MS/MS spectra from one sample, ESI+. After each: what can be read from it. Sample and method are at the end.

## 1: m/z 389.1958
strong (>30%): 389.1946 [precursor]
medium (5-30%): 371.1852 [C22H27O5+] 145.1014 [C11H13+] 109.0649 [C7H9O+] 119.0855 [C9H11+] 95.0854 [C7H11+] 311.1645 [C20H23O3+] 371.2222 343.1902 [C21H27O4+] 157.1012 [C12H13+]
Assignment: The ion is C22H29O6+. Observed at 8.8 min.

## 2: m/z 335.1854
strong (>30%): 335.1845 [precursor] 317.1750 [C19H25O4+] 215.1431 [C15H19O+] 257.1540 [C17H21O2+] 107.0856 [C8H11+] 145.1013 [C11H13+] 303.1591 [C18H23O4+] 133.1012 [C10H13+] 275.1644 [C17H23O3+] 271.1696 [C18H23O2+]
Assignment: The ion is C19H27O5+. Observed at 8.8 min.

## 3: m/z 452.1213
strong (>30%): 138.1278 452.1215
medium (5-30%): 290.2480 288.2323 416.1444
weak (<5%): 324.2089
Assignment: Unassigned. Observed at 8.8 min.

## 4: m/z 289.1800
strong (>30%): 289.1800 [precursor] 271.1695 [C18H23O2+]
medium (5-30%): 151.0755 [C9H11O2+] 229.1224 [C15H17O2+] 243.1747 [C17H23O+] 229.1583 [C16H21O+] 271.1336 187.1119 [C13H15O+] 119.0857 [C9H11+] 159.1168 [C12H15+]
Assignment: The ion is C18H25O3+. Observed at 8.8 min.

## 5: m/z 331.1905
strong (>30%): 331.1904 [precursor] 313.1802 [C20H25O3+] 285.1849 [C19H25O2+]
medium (5-30%): 271.1695 [C18H23O2+] 257.9501 225.1283 [C16H17O+] 157.1013 [C12H13+] 313.1437 145.1012 [C11H13+] 135.0804 [C9H11O+]
Assignment: The ion is C20H27O4+. Observed at 8.8 min.

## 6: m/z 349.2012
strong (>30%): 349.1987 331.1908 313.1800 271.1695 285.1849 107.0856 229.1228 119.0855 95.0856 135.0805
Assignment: No confident match or formula. Observed at 8.8 min.

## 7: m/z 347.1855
strong (>30%): 347.1843 [precursor] 329.1748 [C20H25O4+] 301.1801 [C19H25O3+]
medium (5-30%): 287.1283 [C17H19O4+] 283.1694 [C19H23O2+] 269.1539 [C18H21O2+] 199.1118 [C14H15O+] 121.1012 [C9H13+] 95.0856 [C7H11+] 157.1011 [C12H13+]
Assignment: The ion is C20H27O5+. Observed at 8.8 min.

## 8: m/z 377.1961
strong (>30%): 377.1950 [precursor] 359.1852 [C21H27O5+] 299.1645 [C19H23O3+] 107.0857 [C8H11+]
medium (5-30%): 345.1696 [C20H25O5+] 95.0856 [C7H11+] 81.0701 [C6H9+] 105.0700 [C8H9+] 159.1171 [C12H15+] 285.1487 [C18H21O3+]
Assignment: Likely formula C21H28O6 ([M+H]+, ion C21H29O6+). Observed at 8.8 min.

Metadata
Source given for the study: environmental samples
Mass spectrometer: Q Exactive
Material: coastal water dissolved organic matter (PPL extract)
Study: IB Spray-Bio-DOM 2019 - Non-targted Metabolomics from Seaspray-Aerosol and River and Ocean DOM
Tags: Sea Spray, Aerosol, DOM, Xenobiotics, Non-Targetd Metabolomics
